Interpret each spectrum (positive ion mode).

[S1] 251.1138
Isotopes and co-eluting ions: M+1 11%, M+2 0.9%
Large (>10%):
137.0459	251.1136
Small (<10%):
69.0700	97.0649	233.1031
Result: Likely formula C11H14N4O3 ([M+H]+, ion C11H15N4O3+). (p = 0.94). Elutes at 3.7 min. CE 40.
Peaks: 69.0700 C5H9+; 97.0649 C6H9O+; 137.0459 C5H5N4O+; 251.1136 C11H15N4O3+ precursor
Structure candidates for C11H14N4O3 [M+H]+, most likely first: O=C(O)CCCCCn1cnc2c(=O)[nH]cnc21 (in silico) (0.18); Aristeromycin M, CC1CC(n2cnc3c(=O)[nH]cnc32)C(O)C1O (0.06); other (0.76)

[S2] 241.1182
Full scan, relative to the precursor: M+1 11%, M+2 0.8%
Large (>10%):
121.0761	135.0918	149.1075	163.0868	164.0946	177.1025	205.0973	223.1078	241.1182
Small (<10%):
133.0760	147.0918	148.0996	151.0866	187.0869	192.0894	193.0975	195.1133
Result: Likely formula C11H16N2O4 ([M+H]+, ion C11H17N2O4+). Likely class: Diazines. (p = 0.77). Elutes at 3.7 min. CE 40.
Peaks: 121.0761 C7H9N2+; 133.0760 C8H9N2+; 135.0918 C8H11N2+; 147.0918 C9H11N2+ (C2H6O4 lost); 149.1075 C9H13N2+ (C2H4O4 lost); 151.0866 C8H11N2O+ (C3H6O3 lost); 163.0868 C9H11N2O+ (C2H6O3 lost); 164.0946 C9H12N2O+•; 177.1025 C10H13N2O+ (CH2O2 + H2O lost); 193.0975 C10H13N2O2+ (CH4O2 lost); 195.1133 C10H15N2O2+ (CH2O2 lost); 205.0973 C11H13N2O2+ (2 H2O lost); 223.1078 C11H15N2O3+ (H2O lost); 241.1182 C11H17N2O4+ precursor
Structure candidates for C11H16N2O4 [M+H]+, most likely first: 1-[5-[(E)-prop-1-enyl]pyrazin-2-yl]butane-1,2,3,4-tetrol, CC=Cc1cnc(C(O)C(O)C(O)CO)cn1 (0.08); 3-[3,6-bis(2-hydroxyethyl)pyrazin-2-yl]propanoic acid, O=C(O)CCc1nc(CCO)cnc1CCO (0.05); other (0.87)

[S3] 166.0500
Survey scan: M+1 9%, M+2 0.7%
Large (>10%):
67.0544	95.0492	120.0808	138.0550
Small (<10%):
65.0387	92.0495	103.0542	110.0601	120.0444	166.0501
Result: Composition C8H8NO3+; not identified further. (p = 0.99). Elutes at 3.7 min. CE 40.
Peaks: 65.0387 C5H5+; 67.0544 C5H7+ (C3HNO3 lost); 95.0492 C6H7O+ (C2HNO2 lost); 110.0601 C6H8NO+ (C2O2 lost); 120.0444 C7H6NO+ (CH2O2 lost); 138.0550 C7H8NO2+ (CO lost); 166.0501 C8H8NO3+ precursor

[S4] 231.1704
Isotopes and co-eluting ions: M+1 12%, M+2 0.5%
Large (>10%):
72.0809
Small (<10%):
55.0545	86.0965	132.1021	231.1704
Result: Likely formula C11H22N2O3 ([M+H]+, ion C11H23N2O3+). Likely class: Carboxylic acids and derivatives. (p = 1.00). Elutes at 3.7 min. CE 40.
Peaks: 55.0545 C4H7+; 72.0809 C4H10N+; 86.0965 C5H12N+; 132.1021 C6H14NO2+ (C5H9NO lost); 231.1704 C11H23N2O3+ precursor
Structure candidates for C11H22N2O3 [M+H]+, most likely first: Valylleucine, CC(C)CC(NC(=O)C(N)C(C)C)C(=O)O (0.08); ValylIsoleucine, CCC(C)C(NC(=O)C(N)C(C)C)C(=O)O (0.05); other (0.87)

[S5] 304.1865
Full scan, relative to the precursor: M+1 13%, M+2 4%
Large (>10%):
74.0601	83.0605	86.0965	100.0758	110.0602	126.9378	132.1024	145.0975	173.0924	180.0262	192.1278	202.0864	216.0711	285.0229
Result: Likely formula C13H25N3O5 ([M+H]+, ion C13H26N3O5+). (p = 0.95). Elutes at 3.7 min. CE 40.
Peaks: 74.0601 C3H8NO+; 83.0605 C4H7N2+; 86.0965 C5H12N+; 100.0758 C5H10NO+; 110.0602 C6H8NO+; 132.1024 C6H14NO2+; 145.0975 C6H13N2O2+; 173.0924 C7H13N2O3+
Structure candidates for C13H25N3O5 [M+H]+, most likely first: Ala-Thr-Leu, CC(C)CC(NC(=O)C(NC(=O)C(C)N)C(C)O)C(=O)O (0.10); Thr-Ala-Leu, CC(C)CC(NC(=O)C(C)NC(=O)C(N)C(C)O)C(=O)O (0.06); Ala-Thr-Ile, CCC(C)C(NC(=O)C(NC(=O)C(C)N)C(C)O)C(=O)O (0.04); other (0.80)

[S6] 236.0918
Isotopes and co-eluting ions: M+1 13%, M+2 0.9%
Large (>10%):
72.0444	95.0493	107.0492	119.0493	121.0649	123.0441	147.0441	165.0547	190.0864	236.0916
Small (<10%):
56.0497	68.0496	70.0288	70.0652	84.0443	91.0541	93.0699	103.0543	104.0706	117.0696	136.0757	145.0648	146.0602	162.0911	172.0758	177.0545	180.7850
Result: Ion formula probably C12H14NO4+. (p = 0.76). Elutes at 3.7 min. CE 40.
Peaks: 68.0496 C4H6N+; 70.0288 C3H4NO+; 72.0444 C3H6NO+; 91.0541 C7H7+; 93.0699 C7H9+; 95.0493 C6H7O+; 104.0706 C4H10NO2+; 107.0492 C7H7O+; 117.0696 C9H9+; 119.0493 C8H7O+; 121.0649 C8H9O+; 123.0441 C7H7O2+; 136.0757 C8H10NO+; 145.0648 C10H9O+ (C2H5NO3 lost); 146.0602 C9H8NO+ (C3H6O3 lost); 147.0441 C9H7O2+ (C3H7NO2 lost); 162.0911 C10H12NO+ (C2H2O3 lost); 165.0547 C9H9O3+ (C3H5NO lost); 172.0758 C11H10NO+ (CH2O2 + H2O lost); 177.0545 C10H9O3+ (C2H5NO lost); 190.0864 C11H12NO2+ (CH2O2 lost); 236.0916 C12H14NO4+ precursor
Structure candidates for C12H13NO4 [M+H]+, most likely first: O=CC=CNC(Cc1ccc(O)cc1)C(=O)O (in silico) (0.13); 3-(4-hydroxyphenyl)-2-(prop-2-enoylamino)propanoic acid, C=CC(=O)NC(Cc1ccc(O)cc1)C(=O)O (0.07); other (0.80)

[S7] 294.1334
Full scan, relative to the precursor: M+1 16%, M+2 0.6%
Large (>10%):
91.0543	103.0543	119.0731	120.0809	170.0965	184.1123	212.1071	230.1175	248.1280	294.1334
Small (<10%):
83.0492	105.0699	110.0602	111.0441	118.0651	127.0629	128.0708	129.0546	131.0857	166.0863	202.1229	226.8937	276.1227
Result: Likely formula C15H19NO5 ([M+H]+, ion C15H20NO5+). (p = 0.93). Elutes at 3.8 min. CE 40.
Peaks: 83.0492 C5H7O+; 91.0543 C7H7+; 103.0543 C8H7+; 105.0699 C8H9+; 111.0441 C6H7O2+; 119.0731 C8H9N+•; 120.0809 C8H10N+; 128.0708 C6H10NO2+; 129.0546 C6H9O3+; 166.0863 C9H12NO2+; 170.0965 C12H12N+; 184.1123 C13H14N+; 212.1071 C14H14NO+ (CH6O4 lost); 230.1175 C14H16NO2+ (CH2O2 + H2O lost); 248.1280 C14H18NO3+ (CH2O2 lost); 276.1227 C15H18NO4+ (H2O lost); 294.1334 C15H20NO5+ precursor

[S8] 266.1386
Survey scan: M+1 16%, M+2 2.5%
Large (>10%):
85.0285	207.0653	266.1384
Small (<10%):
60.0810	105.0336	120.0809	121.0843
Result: Putatively Benzoyl-carnitine (C14H20NO4, [M]+): C[N+](C)(C)CC(CC(=O)O)OC(=O)c1ccccc1. Elutes at 3.9 min. CE 40.
Peaks: 60.0810 C3H10N+ protonated trimethylamine; 85.0285 C4H5O2+ acylcarnitine marker; 105.0336 C7H5O+ benzoyl; 207.0653 C11H11O4+ (C3H9N lost); 266.1384 C14H20NO4+ precursor

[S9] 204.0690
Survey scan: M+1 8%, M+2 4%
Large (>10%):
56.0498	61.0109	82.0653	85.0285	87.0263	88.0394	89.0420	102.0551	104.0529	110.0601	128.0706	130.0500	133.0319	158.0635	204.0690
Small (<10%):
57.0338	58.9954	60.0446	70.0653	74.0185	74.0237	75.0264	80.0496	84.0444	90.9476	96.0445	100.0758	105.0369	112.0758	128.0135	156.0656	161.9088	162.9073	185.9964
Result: Ion formula probably C8H14NO3S+. (p = 0.74). Elutes at 3.9 min. CE 40.
Peaks: 56.0498 C3H6N+; 57.0338 C3H5O+; 60.0446 C2H6NO+; 61.0109 C2H5S+; 74.0237 C2H4NO2+; 75.0264 C3H7S+; 80.0496 C5H6N+; 82.0653 C5H8N+; 84.0444 C4H6NO+; 85.0285 C4H5O2+; 87.0263 C4H7S+; 88.0394 C3H6NO2+; 96.0445 C5H6NO+; 100.0758 C5H10NO+; 102.0551 C4H8NO2+; 104.0529 C4H10NS+; 110.0601 C6H8NO+ (C2H6O2S lost); 112.0758 C6H10NO+ (C2H4O2S lost); 128.0706 C6H10NO2+ (C2H4OS lost); 130.0500 C5H8NO3+ (C3H6S lost); 133.0319 C5H9O2S+ (C3H5NO lost); 158.0635 C7H12NOS+ (CH2O2 lost); 204.0690 C8H14NO3S+ precursor

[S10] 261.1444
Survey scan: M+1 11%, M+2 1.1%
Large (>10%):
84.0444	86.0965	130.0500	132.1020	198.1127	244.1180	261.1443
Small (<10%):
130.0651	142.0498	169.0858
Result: gamma-Glutamylleucine, C11H20N2O5, [M+H]+, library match (level 2). SMILES CC(C)CC(N=C(O)CCC(N)C(=O)O)C(=O)O Isomers are not excluded. Elutes at 3.9 min. CE 40.
Peaks: 84.0444 C4H6NO+; 86.0965 C5H12N+; 130.0500 C5H8NO3+; 132.1020 C6H14NO2+; 142.0498 C6H8NO3+; 169.0858 C9H13O3+ (C2H8N2O2 lost); 198.1127 C10H16NO3+ (CH5NO2 lost); 244.1180 C11H18NO5+ (NH3 lost); 261.1443 C11H21N2O5+ precursor

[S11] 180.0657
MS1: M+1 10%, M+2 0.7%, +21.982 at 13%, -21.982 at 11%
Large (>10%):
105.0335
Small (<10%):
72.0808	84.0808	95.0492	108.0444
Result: Composition C9H10NO3+; not identified further. (p = 1.00). Elutes at 3.9 min. CE 40.
Peaks: 95.0492 C6H7O+ (C3H3NO2 lost); 105.0335 C7H5O+ (C2H5NO2 lost)

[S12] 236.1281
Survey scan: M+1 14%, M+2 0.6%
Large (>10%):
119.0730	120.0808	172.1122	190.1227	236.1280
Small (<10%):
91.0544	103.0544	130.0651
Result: Likely formula C13H17NO3 ([M+H]+, ion C13H18NO3+). (p = 0.98). Elutes at 3.9 min. CE 40.
Peaks: 91.0544 C7H7+; 119.0730 C8H9N+•; 120.0808 C8H10N+; 130.0651 C9H8N+; 172.1122 C12H14N+ (CH2O2 + H2O lost); 190.1227 C12H16NO+ (CH2O2 lost); 236.1280 C13H18NO3+ precursor
Structure candidates for C13H17NO3 [M+H]+, most likely first: CC(=O)C(C)NC(Cc1ccccc1)C(=O)O (in silico) (0.19); other (0.81)

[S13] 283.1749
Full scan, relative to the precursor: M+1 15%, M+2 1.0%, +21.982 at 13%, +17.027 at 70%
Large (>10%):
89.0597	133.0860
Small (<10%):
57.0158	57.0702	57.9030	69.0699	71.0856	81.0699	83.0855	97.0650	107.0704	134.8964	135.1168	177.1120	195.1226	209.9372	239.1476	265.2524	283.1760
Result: Formula C12H26O7, ion [M+H]+. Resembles Hexaethylene glycol (O(CCO)CCOCCOCCOCCOCCO) but not peak for peak; possibly an isomer. Elutes at 3.9 min. CE 40.
Peaks: 89.0597 C4H9O2+; 133.0860 C6H13O3+; 177.1120 C8H17O4+; 195.1226 C8H19O5+ (C4H8O2 lost); 283.1760 C12H27O7+ precursor

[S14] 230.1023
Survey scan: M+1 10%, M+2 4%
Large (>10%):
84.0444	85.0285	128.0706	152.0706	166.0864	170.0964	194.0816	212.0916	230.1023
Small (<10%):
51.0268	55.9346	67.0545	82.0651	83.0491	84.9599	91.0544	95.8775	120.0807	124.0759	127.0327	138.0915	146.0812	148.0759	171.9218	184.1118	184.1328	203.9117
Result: Composition C10H16NO5+; not identified further. May be an in-source fragment. (p = 0.99). Elutes at 3.9 min. CE 40.
Peaks: 67.0545 C5H7+; 82.0651 C5H8N+; 83.0491 C5H7O+; 84.0444 C4H6NO+; 85.0285 C4H5O2+; 91.0544 C7H7+; 120.0807 C8H10N+; 124.0759 C7H10NO+; 128.0706 C6H10NO2+; 138.0915 C8H12NO+ (C2H4O4 lost); 146.0812 C6H12NO3+ (C4H4O2 lost); 148.0759 C9H10NO+ (CH6O4 lost); 152.0706 C8H10NO2+ (C2H6O3 lost); 166.0864 C9H12NO2+ (CH2O2 + H2O lost); 194.0816 C10H12NO3+ (2 H2O lost); 212.0916 C10H14NO4+ (H2O lost); 230.1023 C10H16NO5+ precursor

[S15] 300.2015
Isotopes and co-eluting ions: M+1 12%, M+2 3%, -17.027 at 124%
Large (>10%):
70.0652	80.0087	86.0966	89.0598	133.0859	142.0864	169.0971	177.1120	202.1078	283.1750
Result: Composition C12H30NO7+; not identified further. (p = 1.00). Elutes at 3.9 min. CE 40.
Peaks: 89.0598 C4H9O2+; 133.0859 C6H13O3+; 202.1078 C9H16NO4+ (C3H14O3 lost); 283.1750 C12H27O7+ (NH3 lost)

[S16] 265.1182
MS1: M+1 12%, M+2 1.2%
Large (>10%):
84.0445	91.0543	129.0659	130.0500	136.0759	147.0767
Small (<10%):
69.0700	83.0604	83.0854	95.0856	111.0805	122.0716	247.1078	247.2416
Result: Putatively Phenylacetylglutamine (C13H16N2O4, [M+H]+): NC(=O)CCC(NC(=O)Cc1ccccc1)C(=O)O. Elutes at 4.0 min. CE 40.
Peaks: 83.0604 C4H7N2+; 84.0445 C4H6NO+; 91.0543 C7H7+ benzyl/tropylium; 129.0659 C5H9N2O2+; 130.0500 C5H8NO3+; 136.0759 C8H10NO+; 147.0767 C5H11N2O3+

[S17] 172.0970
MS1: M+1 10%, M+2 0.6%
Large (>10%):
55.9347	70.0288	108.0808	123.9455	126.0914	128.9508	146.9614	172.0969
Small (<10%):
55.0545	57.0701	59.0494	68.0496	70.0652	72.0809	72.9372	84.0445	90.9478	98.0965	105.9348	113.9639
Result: Composition C8H14NO3+; not identified further. (p = 0.99). Elutes at 4.0 min. CE 40.
Peaks: 59.0494 C3H7O+; 68.0496 C4H6N+; 70.0288 C3H4NO+; 70.0652 C4H8N+; 72.0809 C4H10N+; 84.0445 C4H6NO+ (C4H8O2 lost); 98.0965 C6H12N+ (C2H2O3 lost); 108.0808 C7H10N+ (CH2O2 + H2O lost); 126.0914 C7H12NO+ (CH2O2 lost); 172.0969 C8H14NO3+ precursor

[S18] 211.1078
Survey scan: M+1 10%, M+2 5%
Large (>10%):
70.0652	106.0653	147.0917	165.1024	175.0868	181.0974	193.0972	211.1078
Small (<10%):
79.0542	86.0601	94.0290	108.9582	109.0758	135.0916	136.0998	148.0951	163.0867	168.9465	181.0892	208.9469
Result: Likely formula C10H14N2O3 ([M+H]+, ion C10H15N2O3+). (p = 0.90). Elutes at 4.0 min. CE 40.
Peaks: 70.0652 C4H8N+; 79.0542 C6H7+; 86.0601 C4H8NO+; 106.0653 C7H8N+; 135.0916 C8H11N2+ (C2H4O3 lost); 147.0917 C9H11N2+ (CH2O2 + H2O lost); 163.0867 C9H11N2O+ (CH4O2 lost); 165.1024 C9H13N2O+ (CH2O2 lost); 175.0868 C10H11N2O+ (2 H2O lost); 181.0974 C9H13N2O2+ (CH2O lost); 193.0972 C10H13N2O2+ (H2O lost); 211.1078 C10H15N2O3+ precursor

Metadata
Sample origin: Homo sapiens
Instrument: Thermo Q Exactive HF-X Orbitrap
Material: monocytes (cultured cells)
Treatment: beta-glucan
Method: reversed phase C18, positive mode
Sample: sample source: Cultured cells; chromatography: Reversed phase; ACQUITY UPLC BEH C18 (100 x 2.1mm,1.7um)
Data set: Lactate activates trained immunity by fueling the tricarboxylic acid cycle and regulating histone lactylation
